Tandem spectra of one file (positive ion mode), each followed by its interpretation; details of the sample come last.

Spectrum(title="F1", selectedIonMz=261.1123, z="1+", ions=[(145.029,0.107,"C9H5O2+"),(146.035,0.037),(150.032,0.067),(163.038,0.059,"C9H7O3+ (C6H10O lost)"),(178.027,0.176),(190.023,0.038),(193.049,0.538,"C10H9O4+ (C5H8 lost)"),(194.053,0.050),(203.034,0.170,"C11H7O4+ (C4H10 lost)"),(205.049,0.684,"C11H9O4+ (C4H8 lost)"),(206.053,0.080),(217.050,0.059,"C12H9O4+ (C3H8 lost)"),(259.092,0.039),(261.111,1.000,"C15H17O4+ (precursor)")])
Assignment: Composition C15H17O4+; not identified further. Confidence 1.00. It comes off at 5.6 min.

Spectrum(title="F2", selectedIonMz=261.1118, z="1+", ions=[(145.029,0.112,"C9H5O2+"),(147.044,0.018,"C9H7O2+"),(163.037,0.030),(173.025,0.019),(178.026,0.019),(190.025,0.024),(191.032,0.014),(193.049,0.078,"C10H9O4+ (C5H8 lost)"),(203.034,0.047,"C11H7O4+ (C4H10 lost)"),(205.049,0.327,"C11H9O4+ (C4H8 lost)"),(206.055,0.061),(229.083,0.018),(259.099,0.034),(261.112,1.000,"C15H17O4+ (precursor)")])
Assignment: Composition C15H17O4+; not identified further. Class: Coumarins and derivatives. Confidence 1.00. It comes off at 5.6 min.

Spectrum(title="F3", selectedIonMz=345.1702, z="1+", ions=[(188.071,0.159),(217.007,0.113),(227.072,0.092),(235.025,0.294),(239.071,0.281),(242.120,0.315),(271.096,0.313,"C16H15O4+ (C4H10O lost)"),(273.074,0.176,"C15H13O5+ (C5H12 lost)"),(285.112,0.158,"C17H17O4+ (C3H8O lost)"),(298.115,0.127),(327.159,1.000,"C20H23O4+ (H2O lost)"),(328.159,0.128),(329.139,0.265,"C19H21O5+ (CH4 lost)"),(345.171,0.407,"C20H25O5+ (precursor)")])
Assignment: Composition C20H25O5+; not identified further. Confidence 0.93. It comes off at 5.6 min.
Possible structures for C20H24O5 [M+H]+ (probability): Cc1oc2c3c(cc(O)c2c(=O)c1CCC(C)(C)O)OC(C)(C)C=C3, p=13% | something else, p=87%

Spectrum(title="F4", selectedIonMz=259.0960, z="1+", ions=[(171.082,0.016),(185.058,0.014),(201.055,0.050,"C12H9O3+ (C3H6O lost)"),(213.053,0.039,"C13H9O3+ (C2H6O lost)"),(227.070,0.106,"C14H11O3+ (CH4O lost)"),(228.077,0.019),(229.050,0.390,"C13H9O4+ (C2H6 lost)"),(229.083,0.016),(230.055,0.049),(241.085,0.015),(243.066,0.036,"C14H11O4+ (CH4 lost)"),(244.074,0.038),(252.953,0.014),(259.097,1.000,"C15H15O4+ (precursor)")])
Assignment: Composition C15H15O4+; not identified further. Confidence 1.00. It comes off at 5.7 min.

Spectrum(title="F5", selectedIonMz=284.1645, z="1+", ions=[(168.080,0.129,"C12H10N+"),(180.080,0.190,"C13H10N+"),(181.088,1.000),(182.093,0.197),(196.113,0.830,"C14H14N+ (C4H8O2 lost)"),(197.114,0.131),(198.126,0.053,"C14H16N+ (C4H6O2 lost)"),(224.107,0.118,"C15H14NO+ (C3H8O lost)"),(225.110,0.042),(238.160,0.120,"C17H20N+ (CH2O2 lost)"),(256.055,0.046),(266.153,0.503,"C18H20NO+ (H2O lost)"),(267.156,0.147),(284.166,0.055,"C18H22NO2+ (precursor)")])
Assignment: Likely formula C18H21NO2 ([M+H]+, ion C18H22NO2+). Confidence 0.89. It comes off at 5.9 min.

Spectrum(title="F6", selectedIonMz=329.1383, z="1+", ions=[(85.065,0.108,"C5H9O+"),(128.060,0.063),(171.079,0.039),(175.039,0.388,"C10H7O3+"),(199.038,0.047,"C12H7O3+"),(199.076,0.054,"C13H11O2+"),(217.085,0.054,"C13H13O3+"),(227.071,0.661,"C14H11O3+"),(228.074,0.095),(229.084,0.038),(245.080,1.000,"C14H13O4+ (C5H8O lost)"),(246.085,0.209),(327.158,0.106),(329.138,0.513,"C19H21O5+ (precursor)")])
Assignment: Composition C19H21O5+; not identified further. Class: Coumarins and derivatives. Confidence 1.00. It comes off at 5.9 min.
Possible structures for C19H22O6 [M+H-H2O]+ (probability): CC(C)CC(=O)OC1C(O)c2c(ccc3ccc(=O)oc23)OC1(C)C, p=13% | something else, p=87%

Spectrum(title="F7", selectedIonMz=347.1488, z="1+", ions=[(85.065,0.088,"C5H9O+"),(175.038,0.190,"C10H7O3+"),(189.018,0.031),(199.076,0.040,"C13H11O2+"),(203.034,0.035),(203.070,0.046,"C12H11O3+"),(217.085,0.062,"C13H13O3+"),(227.069,0.446,"C14H11O3+"),(228.075,0.069),(245.080,1.000,"C14H13O4+"),(246.084,0.105),(329.138,0.482,"C19H21O5+ (H2O lost)"),(330.141,0.085),(347.147,0.083,"C19H23O6+ (precursor)")])
Assignment: Likely formula C19H22O6 ([M+H]+, ion C19H23O6+). Confidence 1.00. It comes off at 5.9 min.
Possible structures for C19H22O6 [M+H]+ (probability): CC(C)CC(=O)OC1C(O)c2c(ccc3ccc(=O)oc23)OC1(C)C, p=47% | CCC(C)C(=O)OC1C(O)c2c(ccc3ccc(=O)oc23)OC1(C)C, p=8% | CC(C)CC(=O)OC1c2c(ccc3ccc(=O)oc23)OC(C)(C)C1O, p=3% | something else, p=42%

Spectrum(title="F8", selectedIonMz=347.1489, z="1+", ions=[(85.065,0.096,"C5H9O+"),(175.039,0.179,"C10H7O3+"),(191.034,0.036),(199.076,0.051,"C13H11O2+"),(203.034,0.064,"C11H7O4+"),(203.070,0.046,"C12H11O3+"),(217.086,0.077,"C13H13O3+"),(227.070,0.509,"C14H11O3+"),(228.073,0.048),(245.081,1.000,"C14H13O4+"),(246.084,0.133),(329.137,0.570,"C19H21O5+ (H2O lost)"),(330.141,0.083),(347.147,0.070,"C19H23O6+ (precursor)")])
Assignment: Likely formula C19H22O6 ([M+H]+, ion C19H23O6+). Class: Coumarins and derivatives. Confidence 1.00. It comes off at 5.9 min.
Possible structures for C19H22O6 [M+H]+ (probability): CC(C)CC(=O)OC1C(O)c2c(ccc3ccc(=O)oc23)OC1(C)C, p=47% | CCC(C)C(=O)OC1C(O)c2c(ccc3ccc(=O)oc23)OC1(C)C, p=8% | CC(C)CC(=O)OC1c2c(ccc3ccc(=O)oc23)OC(C)(C)C1O, p=3% | something else, p=42%

Spectrum(title="F9", selectedIonMz=329.1382, z="1+", ions=[(85.064,0.109,"C5H9O+"),(171.079,0.028),(175.039,0.146,"C10H7O3+"),(199.075,0.047,"C13H11O2+"),(217.088,0.047),(227.070,0.568,"C14H11O3+"),(228.073,0.056),(245.081,1.000,"C14H13O4+ (C5H8O lost)"),(246.084,0.143),(327.157,0.025),(329.138,0.545,"C19H21O5+ (precursor)")])
Assignment: Composition C19H21O5+; not identified further. Class: Coumarins and derivatives. Confidence 1.00. It comes off at 5.9 min.
Possible structures for C19H22O6 [M+H-H2O]+ (probability): CC(C)CC(=O)OC1C(O)c2c(ccc3ccc(=O)oc23)OC1(C)C, p=13% | something else, p=87%

Spectrum(title="F10", selectedIonMz=347.1491, z="1+", ions=[(85.064,0.111,"C5H9O+"),(175.039,0.190,"C10H7O3+"),(189.017,0.033),(199.078,0.066),(203.035,0.054,"C11H7O4+"),(203.070,0.057,"C12H11O3+"),(217.086,0.050,"C13H13O3+"),(227.070,0.396,"C14H11O3+"),(228.074,0.039),(245.080,1.000,"C14H13O4+"),(246.082,0.110),(329.138,0.619,"C19H21O5+ (H2O lost)"),(330.140,0.121),(347.147,0.039,"C19H23O6+ (precursor)")])
Assignment: Likely formula C19H22O6 ([M+H]+, ion C19H23O6+). Class: Coumarins and derivatives. Confidence 1.00. It comes off at 5.9 min.
Possible structures for C19H22O6 [M+H]+ (probability): CC(C)CC(=O)OC1C(O)c2c(ccc3ccc(=O)oc23)OC1(C)C, p=47% | CCC(C)C(=O)OC1C(O)c2c(ccc3ccc(=O)oc23)OC1(C)C, p=8% | CC(C)CC(=O)OC1c2c(ccc3ccc(=O)oc23)OC(C)(C)C1O, p=3% | something else, p=42%

Spectrum(title="F11", selectedIonMz=286.1074, z="1+", ions=[(200.066,0.011),(225.080,0.009),(227.055,0.008),(228.064,0.033,"C13H10NO3+ (C3H6O lost)"),(241.073,0.037),(242.081,0.061,"C14H12NO3+ (C2H4O lost)"),(243.086,0.026),(253.070,0.010),(255.059,0.009),(256.063,0.014),(270.076,0.128,"C15H12NO4+ (CH4 lost)"),(271.083,0.216),(272.085,0.025),(286.107,1.000,"C16H16NO4+ (precursor)")])
Assignment: Likely formula C16H15NO4 ([M+H]+, ion C16H16NO4+). Confidence 0.97. It comes off at 6.3 min.

Spectrum(title="F12", selectedIonMz=259.0963, z="1+", ions=[(97.991,0.025),(189.054,0.039,"C11H9O3+ (C4H6O lost)"),(201.054,0.039,"C12H9O3+ (C3H6O lost)"),(202.086,0.033),(203.032,0.020,"C11H7O4+ (C4H8 lost)"),(205.050,0.055,"C11H9O4+ (C4H6 lost)"),(213.053,0.020,"C13H9O3+ (C2H6O lost)"),(217.050,0.054,"C12H9O4+ (C3H6 lost)"),(227.070,0.056,"C14H11O3+ (CH4O lost)"),(229.048,0.142,"C13H9O4+ (C2H6 lost)"),(230.056,0.027),(241.083,0.020,"C15H13O3+ (H2O lost)"),(244.070,0.024),(259.096,1.000,"C15H15O4+ (precursor)")])
Assignment: Composition C15H15O4+; not identified further. Confidence 1.00. It comes off at 6.4 min.

Spectrum(title="F13", selectedIonMz=394.1858, z="1+", ions=[(161.134,0.139),(205.049,0.259,"C11H9O4+"),(219.029,0.303,"C11H7O5+"),(229.088,0.240),(233.084,0.251),(257.080,0.689),(258.085,0.210),(275.090,0.966,"C15H15O5+"),(276.089,0.206),(313.033,0.172),(359.145,0.592),(360.142,0.348,"C19H22NO6+ (CH6O lost)"),(377.158,1.000,"C20H25O7+ (NH3 lost)"),(378.163,0.292)])
Assignment: Composition C20H28NO7+; not identified further. Confidence 0.98. It comes off at 6.4 min.

Spectrum(title="F14", selectedIonMz=489.1552, z="1+", ions=[(147.044,0.040,"C9H7O2+"),(163.036,0.039),(175.038,0.090,"C10H7O3+"),(187.039,0.076,"C11H7O3+"),(191.033,0.105,"C10H7O4+"),(203.040,0.061),(203.070,0.612,"C12H11O3+"),(204.075,0.065),(229.085,0.065,"C14H13O3+"),(245.080,1.000,"C14H13O4+"),(246.084,0.153),(259.095,0.071,"C15H15O4+"),(272.052,0.047),(446.860,0.061)])
Assignment: Composition C28H25O8+; not identified further. Class: Coumarins and derivatives. Confidence 0.97. It comes off at 6.4 min.

Spectrum(title="F15", selectedIonMz=399.1411, z="1+", ions=[(205.047,0.081),(233.083,0.475),(234.082,0.078),(273.080,0.064),(282.096,0.064),(283.086,0.072),(297.073,0.846),(298.077,0.115),(315.082,0.888,"C15H16NaO6+ (C5H8O lost)"),(316.090,0.108),(338.100,0.097),(379.169,0.066),(385.124,0.099,"C19H22NaO7+ (CH2 lost)"),(399.141,1.000,"C20H24NaO7+ (precursor)")])
Assignment: Likely formula C20H24O7 ([M+Na]+, ion C20H24NaO7+). Confidence 0.92. It comes off at 6.4 min.

Spectrum(title="F16", selectedIonMz=259.0963, z="1+", ions=[(177.053,0.024,"C10H9O3+ (C5H6O lost)"),(189.057,0.080),(199.073,0.024,"C13H11O2+ (C2H4O2 lost)"),(201.056,0.042,"C12H9O3+ (C3H6O lost)"),(205.048,0.087,"C11H9O4+ (C4H6 lost)"),(215.071,0.024,"C13H11O3+ (C2H4O lost)"),(217.027,0.024),(217.051,0.097,"C12H9O4+ (C3H6 lost)"),(227.068,0.078,"C14H11O3+ (CH4O lost)"),(229.049,0.169,"C13H9O4+ (C2H6 lost)"),(243.100,0.038),(244.073,0.029),(252.943,0.025),(259.095,1.000,"C15H15O4+ (precursor)")])
Assignment: Composition C15H15O4+; not identified further. Confidence 1.00. It comes off at 6.5 min.

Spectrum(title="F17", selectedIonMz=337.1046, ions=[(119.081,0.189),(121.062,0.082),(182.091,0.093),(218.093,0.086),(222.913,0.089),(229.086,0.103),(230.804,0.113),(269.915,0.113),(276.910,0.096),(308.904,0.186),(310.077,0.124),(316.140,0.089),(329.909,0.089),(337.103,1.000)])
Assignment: Unassigned. It comes off at 6.6 min.

Spectrum(title="F18", selectedIonMz=329.1379, z="1+", ions=[(143.080,0.089),(159.042,0.097),(171.079,0.163,"C12H11O+"),(175.039,0.067,"C10H7O3+"),(185.057,0.078),(199.075,0.234,"C13H11O2+"),(217.045,0.056),(217.084,0.064,"C13H13O3+"),(227.070,1.000,"C14H11O3+"),(228.073,0.149),(245.080,0.616,"C14H13O4+ (C5H8O lost)"),(246.087,0.065),(327.157,0.150),(329.139,0.086,"C19H21O5+ (precursor)")])
Assignment: Composition C19H21O5+; not identified further. Class: Coumarins and derivatives. Confidence 1.00. It comes off at 6.6 min.
Possible structures for C19H22O6 [M+H-H2O]+ (probability): CC(C)CC(=O)OC1C(O)c2c(ccc3ccc(=O)oc23)OC1(C)C, p=8% | CC(C)CC(=O)OC1c2c(ccc3ccc(=O)oc23)OC(C)(C)C1O, p=5% | something else, p=87%

Spectrum(title="F19", selectedIonMz=310.1800, z="1+", ions=[(93.072,0.027),(95.049,0.021),(105.033,0.562,"C7H5O+"),(106.037,0.028),(121.064,0.604,"C8H9O+"),(122.067,0.073),(189.126,0.077,"C13H17O+"),(190.132,0.028),(242.118,1.000,"C15H16NO2+ (C5H8 lost)"),(243.120,0.186),(310.179,0.329,"C20H24NO2+ (precursor)")])
Assignment: Composition C20H24NO2+; not identified further. Class: Benzene and substituted derivatives. Confidence 1.00. It comes off at 6.6 min.

Spectrum(title="F20", selectedIonMz=310.1806, z="1+", ions=[(105.033,0.956,"C7H5O+"),(106.036,0.089),(121.064,0.782,"C8H9O+"),(122.068,0.084),(133.073,0.035),(189.128,0.133,"C13H17O+"),(196.061,0.041),(207.134,0.070),(242.117,1.000,"C15H16NO2+ (C5H8 lost)"),(243.124,0.257),(266.013,0.033),(267.113,0.032),(308.091,0.048),(310.180,0.301,"C20H24NO2+ (precursor)")])
Assignment: Composition C20H24NO2+; not identified further. Class: Benzene and substituted derivatives. Confidence 1.00. It comes off at 6.6 min.

Spectrum(title="F21", selectedIonMz=264.1226, z="1+", ions=[(85.064,0.034),(113.059,0.231,"C6H9O2+"),(133.053,0.028),(134.060,1.000,"C8H8NO+"),(135.062,0.070),(151.063,0.117),(236.131,0.022),(246.111,0.021),(264.121,0.195,"C14H18NO4+ (precursor)")])
Assignment: Likely formula C14H17NO4 ([M+H]+, ion C14H18NO4+). Class: Benzene and substituted derivatives. Confidence 0.98. It comes off at 6.7 min.

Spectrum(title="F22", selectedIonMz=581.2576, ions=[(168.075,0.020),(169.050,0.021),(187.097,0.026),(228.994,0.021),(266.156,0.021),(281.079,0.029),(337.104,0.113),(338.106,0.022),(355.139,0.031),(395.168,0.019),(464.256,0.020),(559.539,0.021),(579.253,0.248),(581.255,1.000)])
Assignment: No annotation. It comes off at 6.7 min.

Spectrum(title="F23", selectedIonMz=358.2014, z="1+", ions=[(229.049,0.027),(245.078,0.036),(255.106,0.022),(257.081,0.105,"C15H13O4+"),(271.096,0.055,"C16H15O4+ (C5H13N lost)"),(313.143,1.000,"C19H21O4+ (C2H7N lost)"),(314.148,0.143),(356.125,0.028)])
Assignment: Composition C21H28NO4+; not identified further. Confidence 0.96. It comes off at 6.8 min.

Spectrum(title="F24", selectedIonMz=356.2220, z="1+", ions=[(86.024,0.031),(121.064,0.064,"C8H9O+"),(134.059,0.047,"C8H8NO+"),(135.044,0.913,"C8H7O2+"),(136.047,0.032),(177.045,0.051),(178.085,0.065,"C10H12NO2+"),(194.081,0.217,"C10H12NO3+"),(195.053,0.070),(195.084,0.036),(218.069,0.033),(225.086,0.031),(354.134,0.134),(356.221,1.000,"C22H30NO3+ (precursor)")])
Assignment: Composition C22H30NO3+; not identified further. Confidence 0.93. It comes off at 6.9 min.

Spectrum(title="F25", selectedIonMz=356.2224, z="1+", ions=[(121.064,0.040),(134.057,0.028),(135.044,1.000,"C8H7O2+"),(136.048,0.079),(177.044,0.029),(178.084,0.032),(194.081,0.220,"C10H12NO3+"),(195.053,0.043),(195.085,0.035),(220.168,0.022),(354.132,0.118),(356.223,0.990,"C22H30NO3+ (precursor)")])
Assignment: Composition C22H30NO3+; not identified further. Confidence 0.93. It comes off at 7.0 min.

Spectrum(title="F26", selectedIonMz=356.2227, z="1+", ions=[(86.023,0.045,"C3H4NO2+"),(121.065,0.092,"C8H9O+"),(135.044,0.906,"C8H7O2+"),(136.047,0.093),(161.130,0.030),(178.085,0.058,"C10H12NO2+"),(194.081,0.236,"C10H12NO3+"),(195.053,0.053),(195.084,0.066),(298.069,0.029),(324.087,0.039),(349.056,0.025),(354.131,0.176),(356.223,1.000,"C22H30NO3+ (precursor)")])
Assignment: Composition C22H30NO3+; not identified further. Confidence 0.93. It comes off at 7.0 min.

Spectrum(title="F27", selectedIonMz=383.1605, z="1+", ions=[(103.055,0.034,"C8H7+"),(116.051,0.063),(131.048,0.031),(134.060,0.796,"C8H8NO+"),(152.070,0.441,"C8H10NO2+"),(161.096,0.122,"C11H13O+"),(166.052,0.040),(187.075,0.110,"C12H11O2+"),(200.064,0.033),(200.108,0.042,"C13H14NO+"),(218.116,0.498,"C13H16NO2+"),(219.119,0.089),(232.098,0.167,"C13H14NO3+"),(383.161,1.000,"C21H23N2O5+ (precursor)")])
Assignment: Likely formula C21H22N2O5 ([M+H]+, ion C21H23N2O5+). Confidence 0.91. It comes off at 7.1 min.

Spectrum(title="F28", selectedIonMz=383.1600, z="1+", ions=[(119.049,0.032,"C8H7O+"),(134.060,0.615,"C8H8NO+"),(135.065,0.066),(145.065,0.048,"C10H9O+"),(151.066,0.043),(152.070,0.380,"C8H10NO2+"),(161.096,0.105,"C11H13O+"),(166.048,0.056),(187.074,0.092,"C12H11O2+"),(218.117,0.605,"C13H16NO2+"),(219.119,0.051),(232.096,0.139,"C13H14NO3+"),(371.096,0.030),(383.159,1.000,"C21H23N2O5+ (precursor)")])
Assignment: Likely formula C21H22N2O5 ([M+H]+, ion C21H23N2O5+). Confidence 0.92. It comes off at 7.2 min.

Spectrum(title="F29", selectedIonMz=345.1697, z="1+", ions=[(131.047,0.115),(176.070,0.192),(187.037,0.115,"C11H7O3+"),(189.055,0.150,"C11H9O3+"),(190.054,0.091),(190.073,0.079),(192.062,0.204),(243.057,0.119),(243.101,1.000,"C15H15O3+"),(244.105,0.115),(276.120,0.083),(293.902,0.081),(312.152,0.099),(321.909,0.095)])
Assignment: Composition C20H25O5+; not identified further. Confidence 0.97. It comes off at 7.2 min.
Possible structures (probability): COc1ccc2ccc(=O)oc2c1CC(OC(=O)CC(C)C)C(C)(C)O as [M+H-H2O]+, p=10% | C=C(C)C(COC(=O)CC(C)C)c1c(OC)ccc2ccc(=O)oc12 as [M+H]+, p=5% | something else, p=85%

Spectrum(title="F30", selectedIonMz=299.1642, z="1+", ions=[(131.050,0.082,"C9H7O+"),(159.044,0.099,"C10H7O2+"),(187.038,0.879,"C11H7O3+"),(188.042,0.100),(243.101,0.445,"C15H15O3+ (C4H8 lost)"),(244.105,0.076),(299.163,1.000,"C19H23O3+ (precursor)")])
Assignment: Composition C19H23O3+; not identified further. May be an in-source fragment. Confidence 1.00. It comes off at 7.3 min.

Spectrum(title="F31", selectedIonMz=383.1602, z="1+", ions=[(134.060,1.000,"C8H8NO+"),(135.063,0.080),(145.065,0.055,"C10H9O+"),(152.070,0.098,"C8H10NO2+"),(161.096,0.040,"C11H13O+"),(166.048,0.021),(187.074,0.071,"C12H11O2+"),(218.117,0.506,"C13H16NO2+"),(219.122,0.041),(232.096,0.046,"C13H14NO3+"),(383.159,0.381,"C21H23N2O5+ (precursor)")])
Assignment: Likely formula C21H22N2O5 ([M+H]+, ion C21H23N2O5+). Confidence 0.95. It comes off at 7.3 min.

Spectrum(title="F32", selectedIonMz=299.1642, z="1+", ions=[(131.049,0.097,"C9H7O+"),(159.043,0.083,"C10H7O2+"),(187.039,1.000,"C11H7O3+"),(188.042,0.101),(243.101,0.343,"C15H15O3+ (C4H8 lost)"),(244.106,0.044),(299.164,0.681,"C19H23O3+ (precursor)")])
Assignment: Likely formula C19H22O3 ([M+H]+, ion C19H23O3+). Confidence 0.95. It comes off at 7.3 min.
Possible structures for C19H22O3 [M+H]+ (probability): 7-hydroxy-6,8-bis(3-methylbut-2-enyl)chromen-2-one, CC(C)=CCc1cc2ccc(=O)oc2c(CC=C(C)C)c1O, p=15% | something else, p=85%

Spectrum(title="F33", selectedIonMz=571.3995, z="1+", ions=[(133.101,0.114,"C10H13+"),(159.117,0.185,"C12H15+"),(161.136,0.139),(201.166,0.203),(363.270,0.120,"C26H35O+"),(381.275,0.201,"C26H37O2+"),(393.282,0.137),(433.310,0.148),(451.322,0.213,"C30H43O3+"),(469.331,0.138,"C30H45O4+"),(470.336,0.117),(483.349,0.160,"C31H47O4+ (C4H8O2 lost)"),(553.390,0.299,"C35H53O5+ (H2O lost)"),(571.398,1.000,"C35H55O6+ (precursor)")])
Assignment: Composition C35H55O6+; not identified further. Confidence 0.99. It comes off at 7.3 min.

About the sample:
Species: Citrus sinensis
Acquired on: maXis 4G
Preparation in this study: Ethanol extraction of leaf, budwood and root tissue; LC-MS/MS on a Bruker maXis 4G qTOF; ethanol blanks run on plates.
This injection: genotype: rootstock Swingle; strain: Hamlin scion; setting: orchard grove; health: Survivor; material: Roots; extract: ethanol; disease rating: 1
Dataset: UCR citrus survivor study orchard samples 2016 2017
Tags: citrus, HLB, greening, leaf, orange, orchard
